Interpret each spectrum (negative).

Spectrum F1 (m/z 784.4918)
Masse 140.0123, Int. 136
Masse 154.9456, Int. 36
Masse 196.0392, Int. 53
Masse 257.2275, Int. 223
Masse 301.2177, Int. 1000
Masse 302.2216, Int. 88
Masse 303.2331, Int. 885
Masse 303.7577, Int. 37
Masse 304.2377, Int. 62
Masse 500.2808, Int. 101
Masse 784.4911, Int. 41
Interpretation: PE 20:4_20:5, C45H72NO8P, [M-H]-; phosphatidylethanolamine by its class-specific fragments. Chain lengths come from the fragments; sn-positions and double-bond positions are open. tR 7.7 min. Energy setting: 30.
Assigned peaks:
140.0123 C2H7NO4P-
257.2275 C19H29-
301.2177 C20H29O2-
303.2331 C20H31O2-
784.4911 C45H71NO8P- (precursor)

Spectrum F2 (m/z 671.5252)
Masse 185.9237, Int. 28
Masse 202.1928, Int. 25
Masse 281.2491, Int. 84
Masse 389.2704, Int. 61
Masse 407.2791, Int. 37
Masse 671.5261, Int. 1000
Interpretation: Ion formula C42H71O6-; adduct and structure open. Confidence 0.90. tR 7.8 min. Energy setting: 30.
Assigned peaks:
281.2491 C18H33O2-
389.2704 C24H37O4-
407.2791 C24H39O5-
671.5261 C42H71O6- (precursor)

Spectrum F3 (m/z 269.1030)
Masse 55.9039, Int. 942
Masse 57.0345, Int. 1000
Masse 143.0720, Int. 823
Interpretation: Ion formula C13H17O6-; adduct and structure open. Confidence 0.92. tR 7.6 min. Energy setting: 30.
Assigned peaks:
57.0345 C3H5O-
143.0720 C7H11O3-

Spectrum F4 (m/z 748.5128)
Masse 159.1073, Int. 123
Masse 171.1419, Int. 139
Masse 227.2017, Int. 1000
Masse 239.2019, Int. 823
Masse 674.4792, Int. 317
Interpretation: phosphatidylcholine; PC 14:0_15:1; C37H72NO8P; [M+CH3COO]-. tR 7.8 min. Energy setting: 30.
Assigned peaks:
227.2017 C14H27O2-
239.2019 C15H27O2-

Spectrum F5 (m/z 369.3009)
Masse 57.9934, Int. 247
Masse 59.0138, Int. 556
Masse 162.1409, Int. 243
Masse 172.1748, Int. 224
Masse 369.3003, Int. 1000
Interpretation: Ion formula C22H41O4-; adduct and structure open. Confidence 0.92. tR 7.7 min. Energy setting: 30.
Assigned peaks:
59.0138 C2H3O2-
162.1409 C12H18-•
369.3003 C22H41O4- (precursor)

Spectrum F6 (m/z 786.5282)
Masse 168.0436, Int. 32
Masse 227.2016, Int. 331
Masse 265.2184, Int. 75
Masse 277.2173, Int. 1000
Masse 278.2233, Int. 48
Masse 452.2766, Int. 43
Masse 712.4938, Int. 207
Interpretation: Lipid: PC 14:0_18:3 (C40H74NO8P, [M+CH3COO]-). tR 7.9 min. Energy setting: 30.
Assigned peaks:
227.2016 C14H27O2-
277.2173 C18H29O2-
712.4938 C39H71NO8P- loss of C3H6O2

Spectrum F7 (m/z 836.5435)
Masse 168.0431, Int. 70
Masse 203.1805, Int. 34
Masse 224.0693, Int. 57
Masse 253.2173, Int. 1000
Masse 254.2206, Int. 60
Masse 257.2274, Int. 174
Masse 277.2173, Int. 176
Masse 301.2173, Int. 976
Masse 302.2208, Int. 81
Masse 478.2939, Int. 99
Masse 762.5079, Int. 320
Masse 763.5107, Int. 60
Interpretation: Lipid: PC 16:1_20:5 (C44H76NO8P, [M+CH3COO]-). tR 7.6 min. Energy setting: 30.
Assigned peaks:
168.0431 C4H11NO4P-
224.0693 C7H15NO5P-
253.2173 C16H29O2-
257.2274 C19H29-
277.2173 C18H29O2-
301.2173 C20H29O2-
478.2939 C23H45NO7P-
762.5079 C43H73NO8P- loss of C3H6O2

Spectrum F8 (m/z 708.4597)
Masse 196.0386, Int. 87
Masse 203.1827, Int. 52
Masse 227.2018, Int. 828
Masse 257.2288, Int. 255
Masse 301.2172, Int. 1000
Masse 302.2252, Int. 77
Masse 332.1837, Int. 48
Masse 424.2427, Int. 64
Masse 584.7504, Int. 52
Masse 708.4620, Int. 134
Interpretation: [M-H]- of PE 14:0_20:5, C39H68NO8P (rule-based lipid annotation). tR 7.9 min. Energy setting: 30.
Assigned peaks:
196.0386 C5H11NO5P-
227.2018 C14H27O2-
301.2172 C20H29O2-
332.1837 C12H31NO7P-
708.4620 C39H67NO8P- (precursor)

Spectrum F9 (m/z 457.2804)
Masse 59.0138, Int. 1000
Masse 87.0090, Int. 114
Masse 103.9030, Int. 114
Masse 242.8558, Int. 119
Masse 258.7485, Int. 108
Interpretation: Ion formula C24H41O8-; adduct and structure open. Confidence 0.92. tR 7.6 min. Energy setting: 30.
Assigned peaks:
59.0138 C2H3O2-
87.0090 C3H3O3-

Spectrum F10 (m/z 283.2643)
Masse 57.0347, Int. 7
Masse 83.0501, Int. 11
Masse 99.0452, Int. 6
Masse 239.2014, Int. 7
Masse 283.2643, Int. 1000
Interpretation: C18H35O2-; most likely C18H36O2 as [M-H]-. No structure assigned. Likely class: Fatty Acyls. Confidence 0.98. tR 7.6 min. Energy setting: 30.
Assigned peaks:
57.0347 C3H5O-
83.0501 C5H7O-
99.0452 C5H7O2-
239.2014 C15H27O2- loss of C3H8
283.2643 C18H35O2- (precursor)

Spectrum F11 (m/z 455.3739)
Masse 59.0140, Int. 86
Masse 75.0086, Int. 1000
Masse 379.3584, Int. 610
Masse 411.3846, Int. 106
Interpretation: Precursor ion composition C27H51O5-; no structure assigned. tR 7.9 min. Energy setting: 30.
Assigned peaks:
59.0140 C2H3O2-
75.0086 C2H3O3-
379.3584 C25H47O2- loss of C2H4O3
411.3846 C26H51O3- loss of CO2

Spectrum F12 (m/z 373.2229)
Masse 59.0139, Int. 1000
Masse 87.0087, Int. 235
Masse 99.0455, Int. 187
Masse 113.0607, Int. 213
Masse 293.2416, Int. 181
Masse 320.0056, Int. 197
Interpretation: Ion formula C19H33O7-; adduct and structure open. Confidence 0.96. tR 7.6 min. Energy setting: 30.
Assigned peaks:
59.0139 C2H3O2-
87.0087 C3H3O3-
99.0455 C5H7O2-
113.0607 C6H9O2-

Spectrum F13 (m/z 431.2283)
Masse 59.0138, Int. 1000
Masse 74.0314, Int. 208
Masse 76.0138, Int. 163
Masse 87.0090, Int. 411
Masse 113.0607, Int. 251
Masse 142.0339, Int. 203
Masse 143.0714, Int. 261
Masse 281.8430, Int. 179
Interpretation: Ion formula C21H35O9-; adduct and structure open. Confidence 0.95. tR 7.9 min. Energy setting: 30.
Assigned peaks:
59.0138 C2H3O2-
87.0090 C3H3O3-
113.0607 C6H9O2-
143.0714 C7H11O3-

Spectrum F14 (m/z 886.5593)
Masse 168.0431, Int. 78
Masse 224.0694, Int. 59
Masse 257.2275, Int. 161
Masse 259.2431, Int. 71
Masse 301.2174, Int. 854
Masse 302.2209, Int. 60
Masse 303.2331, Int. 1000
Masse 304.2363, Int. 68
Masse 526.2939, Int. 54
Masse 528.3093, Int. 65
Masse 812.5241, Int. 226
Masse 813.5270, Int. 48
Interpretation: Head-group and chain ions give phosphatidylcholine: PC 20:4_20:5, C48H78NO8P, [M+CH3COO]-. tR 7.7 min. Energy setting: 30.
Assigned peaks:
168.0431 C4H11NO4P-
224.0694 C7H15NO5P-
257.2275 C19H29-
259.2431 C19H31-
301.2174 C20H29O2-
303.2331 C20H31O2-
526.2939 C27H45NO7P-
528.3093 C27H47NO7P-
812.5241 C47H75NO8P- loss of C3H6O2

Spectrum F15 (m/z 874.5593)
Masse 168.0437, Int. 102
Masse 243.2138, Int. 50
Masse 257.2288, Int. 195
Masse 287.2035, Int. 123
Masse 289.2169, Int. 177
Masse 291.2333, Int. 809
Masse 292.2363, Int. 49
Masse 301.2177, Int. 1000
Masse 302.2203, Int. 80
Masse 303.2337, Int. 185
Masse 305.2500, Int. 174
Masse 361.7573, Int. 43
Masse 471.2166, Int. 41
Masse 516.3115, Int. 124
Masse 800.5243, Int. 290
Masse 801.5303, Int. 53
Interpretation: PC 19:3_20:5, C47H78NO8P, [M+CH3COO]-; phosphatidylcholine by its class-specific fragments. tR 7.7 min. Energy setting: 30.
Assigned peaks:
168.0437 C4H11NO4P-
289.2169 C19H29O2-
291.2333 C19H31O2-
301.2177 C20H29O2-
303.2337 C20H31O2-
800.5243 C46H75NO8P- loss of C3H6O2

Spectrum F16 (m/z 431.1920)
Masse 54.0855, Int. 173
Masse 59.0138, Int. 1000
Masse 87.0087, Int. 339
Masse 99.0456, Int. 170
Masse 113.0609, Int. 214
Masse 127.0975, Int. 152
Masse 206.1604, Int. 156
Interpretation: Ion formula C20H31O10-; adduct and structure open. Confidence 0.95. tR 7.6 min. Energy setting: 30.
Assigned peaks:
59.0138 C2H3O2-
87.0087 C3H3O3-
99.0456 C5H7O2-
113.0609 C6H9O2-

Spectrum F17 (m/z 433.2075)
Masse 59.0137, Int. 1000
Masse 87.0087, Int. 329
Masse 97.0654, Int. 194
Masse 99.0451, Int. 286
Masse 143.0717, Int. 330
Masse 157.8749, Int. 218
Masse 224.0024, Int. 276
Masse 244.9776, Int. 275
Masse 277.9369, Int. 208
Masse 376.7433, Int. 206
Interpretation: Ion formula C20H33O10-; adduct and structure open. Confidence 0.97. tR 7.9 min. Energy setting: 30.
Assigned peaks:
59.0137 C2H3O2-
87.0087 C3H3O3-
97.0654 C6H9O-
99.0451 C5H7O2-
143.0717 C7H11O3-

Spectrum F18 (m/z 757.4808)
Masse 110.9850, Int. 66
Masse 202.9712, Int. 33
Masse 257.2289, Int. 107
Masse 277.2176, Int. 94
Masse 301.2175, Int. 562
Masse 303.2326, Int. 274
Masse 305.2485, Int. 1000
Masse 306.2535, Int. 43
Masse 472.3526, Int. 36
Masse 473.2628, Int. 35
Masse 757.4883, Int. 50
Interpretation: C44H70O8P-; most likely C44H71O8P as [M-H]-. No structure assigned. Likely class: Glycerophospholipids. Confidence 0.99. tR 7.6 min. Energy setting: 30.
Ranked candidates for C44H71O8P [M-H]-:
CCC=CCC=CCC=CCC=CCC=CCCCC(=O)OC(COC(=O)CCCC=CCC=CCC=CCCCCCCCC)COP(=O)(O)OC (in silico), p=0.14
something else, p=0.86
Assigned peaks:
110.9850 CH4O4P-
277.2176 C18H29O2-
301.2175 C20H29O2-
303.2326 C20H31O2-
305.2485 C20H33O2-
757.4883 C44H70O8P- (precursor)

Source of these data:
Source: Caenorhabditis elegans
Instrument: Thermo Orbitrap ID-X Tribrid
Material: whole worms (day 1 adults)
Method: negative mode lipidomics, C18
Medium: NGM plates with OP50, 51 mM NaCl
Genotype: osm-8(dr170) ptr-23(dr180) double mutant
Time: day 1 adult
Sample: sample source: C.Elegans tissue
Title: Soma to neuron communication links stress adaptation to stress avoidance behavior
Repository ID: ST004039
